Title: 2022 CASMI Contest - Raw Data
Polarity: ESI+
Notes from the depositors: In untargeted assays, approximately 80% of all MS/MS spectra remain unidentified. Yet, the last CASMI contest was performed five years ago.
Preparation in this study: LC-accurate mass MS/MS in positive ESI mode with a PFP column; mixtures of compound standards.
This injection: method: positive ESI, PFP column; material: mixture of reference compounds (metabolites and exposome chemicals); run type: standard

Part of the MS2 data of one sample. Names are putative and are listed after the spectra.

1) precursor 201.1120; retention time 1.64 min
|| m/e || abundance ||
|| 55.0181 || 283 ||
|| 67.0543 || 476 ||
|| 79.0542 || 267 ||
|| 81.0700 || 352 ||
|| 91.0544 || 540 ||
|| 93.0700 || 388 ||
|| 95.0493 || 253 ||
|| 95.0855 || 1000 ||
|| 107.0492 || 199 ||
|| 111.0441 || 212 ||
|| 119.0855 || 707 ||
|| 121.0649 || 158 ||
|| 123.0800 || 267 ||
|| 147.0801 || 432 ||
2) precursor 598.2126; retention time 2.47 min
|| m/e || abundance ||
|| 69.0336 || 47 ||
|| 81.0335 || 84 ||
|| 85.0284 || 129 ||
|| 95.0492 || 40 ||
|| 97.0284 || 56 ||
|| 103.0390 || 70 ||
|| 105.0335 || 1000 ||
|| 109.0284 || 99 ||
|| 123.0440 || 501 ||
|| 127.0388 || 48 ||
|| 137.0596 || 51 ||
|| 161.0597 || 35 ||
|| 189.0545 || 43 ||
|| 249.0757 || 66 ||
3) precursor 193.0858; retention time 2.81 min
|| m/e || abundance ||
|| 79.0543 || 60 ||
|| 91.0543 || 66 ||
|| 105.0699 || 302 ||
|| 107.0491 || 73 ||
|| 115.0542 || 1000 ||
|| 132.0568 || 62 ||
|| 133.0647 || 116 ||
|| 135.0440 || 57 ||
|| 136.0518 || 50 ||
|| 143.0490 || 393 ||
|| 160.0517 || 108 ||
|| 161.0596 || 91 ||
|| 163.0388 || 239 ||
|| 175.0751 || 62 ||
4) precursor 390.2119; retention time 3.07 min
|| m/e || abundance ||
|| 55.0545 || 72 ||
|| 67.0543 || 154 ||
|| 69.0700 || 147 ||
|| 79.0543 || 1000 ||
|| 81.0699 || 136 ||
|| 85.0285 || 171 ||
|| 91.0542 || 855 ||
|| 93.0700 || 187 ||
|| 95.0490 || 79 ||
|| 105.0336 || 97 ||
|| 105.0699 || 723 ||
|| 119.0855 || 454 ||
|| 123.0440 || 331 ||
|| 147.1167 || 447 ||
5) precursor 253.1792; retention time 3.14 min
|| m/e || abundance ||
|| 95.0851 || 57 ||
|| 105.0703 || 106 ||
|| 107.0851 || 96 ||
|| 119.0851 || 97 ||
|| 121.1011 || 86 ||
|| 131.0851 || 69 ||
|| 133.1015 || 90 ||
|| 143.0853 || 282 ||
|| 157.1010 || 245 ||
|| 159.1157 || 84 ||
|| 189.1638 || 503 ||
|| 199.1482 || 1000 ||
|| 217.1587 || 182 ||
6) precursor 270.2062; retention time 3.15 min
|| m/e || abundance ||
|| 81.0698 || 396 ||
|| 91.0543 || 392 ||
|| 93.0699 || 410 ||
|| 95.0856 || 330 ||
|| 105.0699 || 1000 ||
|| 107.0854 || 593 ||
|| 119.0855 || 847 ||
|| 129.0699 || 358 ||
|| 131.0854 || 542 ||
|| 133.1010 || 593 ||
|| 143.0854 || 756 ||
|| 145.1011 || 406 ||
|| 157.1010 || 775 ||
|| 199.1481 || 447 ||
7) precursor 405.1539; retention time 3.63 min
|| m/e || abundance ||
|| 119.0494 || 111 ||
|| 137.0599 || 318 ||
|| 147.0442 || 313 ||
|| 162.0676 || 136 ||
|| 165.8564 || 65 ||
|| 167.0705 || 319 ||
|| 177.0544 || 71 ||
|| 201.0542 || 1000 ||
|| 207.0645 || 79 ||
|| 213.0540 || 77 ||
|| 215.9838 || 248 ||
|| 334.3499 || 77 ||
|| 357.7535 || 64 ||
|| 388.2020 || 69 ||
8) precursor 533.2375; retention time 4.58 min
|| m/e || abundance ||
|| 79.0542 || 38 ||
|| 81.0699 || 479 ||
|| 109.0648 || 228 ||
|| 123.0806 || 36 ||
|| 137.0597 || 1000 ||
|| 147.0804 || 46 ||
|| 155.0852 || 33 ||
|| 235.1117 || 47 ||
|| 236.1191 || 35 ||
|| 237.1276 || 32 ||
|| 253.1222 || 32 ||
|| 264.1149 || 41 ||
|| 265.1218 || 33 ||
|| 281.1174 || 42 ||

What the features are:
1 (201.1120): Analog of Decarestrictine D (CC1CC(O)C=CC(O)C(O)CC(=O)O1); mass difference -15.9949, -O. (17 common, 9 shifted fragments) That gives C10H16O4 ([M+H]+). The scaffold is a hypothesis.
Peak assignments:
  147.0801 C10H11O+ (3 H2O lost)
  123.0800 C8H11O+ (C2H6O3 lost)
  121.0649 C8H9O+ (C2H8O3 lost)
  119.0855 C9H11+ (CH6O4 lost)
  111.0441 C6H7O2+ (C4H10O2 lost)
  107.0492 C7H7O+ (C3H10O3 lost)
  95.0855 C7H11+
  95.0493 C6H7O+
  93.0700 C7H9+
  91.0544 C7H7+
  81.0700 C6H9+
  79.0542 C6H7+
  67.0543 C5H7+
  55.0181 C3H3O+
2 (598.2126): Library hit: O=C(OCC1OC(Oc2ccc(O)cc2COC(=O)C2(O)C(O)CCC(O)C2O)C(O)C(O)C1O)c1ccccc1; C27H32O14; [M+NH4]+. Regioisomers cannot be ruled out by MS2. (Organic oxygen compounds / Organooxygen compounds).
Peak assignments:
  249.0757 C13H13O5+
  189.0545 C11H9O3+
  161.0597 C10H9O2+
  137.0596 C8H9O2+
  127.0388 C6H7O3+
  123.0440 C7H7O2+
  109.0284 C6H5O2+
  105.0335 C7H5O+
  103.0390 C4H7O3+
  97.0284 C5H5O2+
  95.0492 C6H7O+
  85.0284 C4H5O2+
  81.0335 C5H5O+
  69.0336 C4H5O+
3 (193.0858): Ion formula C11H13O3+; adduct and structure open. Likely class: Cinnamic acids and derivatives. Estimated probability 1.00.
Peak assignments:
  175.0751 C11H11O2+ (H2O lost)
  163.0388 C9H7O3+ (C2H6 lost)
  161.0596 C10H9O2+ (CH4O lost)
  160.0517 C10H8O2+•
  143.0490 C10H7O+ (CH6O2 lost)
  135.0440 C8H7O2+ (C3H6O lost)
  133.0647 C9H9O+ (C2H4O2 lost)
  115.0542 C9H7+ (C2H6O3 lost)
  107.0491 C7H7O+ (C4H6O2 lost)
  105.0699 C8H9+ (C3H4O3 lost)
  91.0543 C7H7+
  79.0543 C6H7+
4 (390.2119): Level 3: related to the [M+NH4]+ ion of [(2S,3R,4S,5S,6R)-3,4,5-trihydroxy-6-(hydroxymethyl)oxan-2-yl] (2E,6E)-8-hydroxy-2,6-dimethylocta-2,6-dienoate, CC(=CCO)CCC=C(C)C(=O)OC1OC(CO)C(O)C(O)C1O, with +C2H2 (+26.0157 Da). (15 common, 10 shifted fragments) Ion C18H32NO8+, neutral C18H28O8. The formula is firmer than the structure.
Peak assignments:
  147.1167 C11H15+
  123.0440 C7H7O2+
  119.0855 C9H11+
  105.0699 C8H9+
  95.0490 C6H7O+
  93.0700 C7H9+
  91.0542 C7H7+
  85.0285 C4H5O2+
  81.0699 C6H9+
  79.0543 C6H7+
  69.0700 C5H9+
  67.0543 C5H7+
  55.0545 C4H7+
5 (253.1792): Likely formula C15H24O3 ([M+H]+, ion C15H25O3+). Likely class: Prenol lipids. Estimated probability 0.96.
Peak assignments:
  217.1587 C15H21O+ (2 H2O lost)
  199.1482 C15H19+ (3 H2O lost)
  189.1638 C14H21+ (CH2O2 + H2O lost)
  157.1010 C12H13+ (C3H12O3 lost)
  133.1015 C10H13+
  131.0851 C10H11+
  121.1011 C9H13+
  119.0851 C9H11+
  107.0851 C8H11+
  105.0703 C8H9+
  95.0851 C7H11+
6 (270.2062): Likely formula C15H24O3 ([M+NH4]+, ion C15H28NO3+).
Peak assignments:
  199.1481 C15H19+ (H9NO3 lost)
  157.1010 C12H13+
  145.1011 C11H13+
  143.0854 C11H11+
  133.1010 C10H13+
  131.0854 C10H11+
  129.0699 C10H9+
  119.0855 C9H11+
  107.0854 C8H11+
  105.0699 C8H9+
  95.0856 C7H11+
  93.0699 C7H9+
  91.0543 C7H7+
  81.0698 C6H9+
7 (405.1539): Ion formula probably C21H25O8+.
Peak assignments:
  213.0540 C13H9O3+
  207.0645 C11H11O4+
  201.0542 C12H9O3+
  177.0544 C10H9O3+
  167.0705 C9H11O3+
  162.0676 C10H10O2+•
  147.0442 C9H7O2+
  137.0599 C8H9O2+
  119.0494 C8H7O+
8 (533.2375): Ion formula C28H37O10+; adduct and structure open.
Peak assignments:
  281.1174 C18H17O3+
  235.1117 C17H15O+
  147.0804 C10H11O+
  137.0597 C8H9O2+
  109.0648 C7H9O+
  81.0699 C6H9+
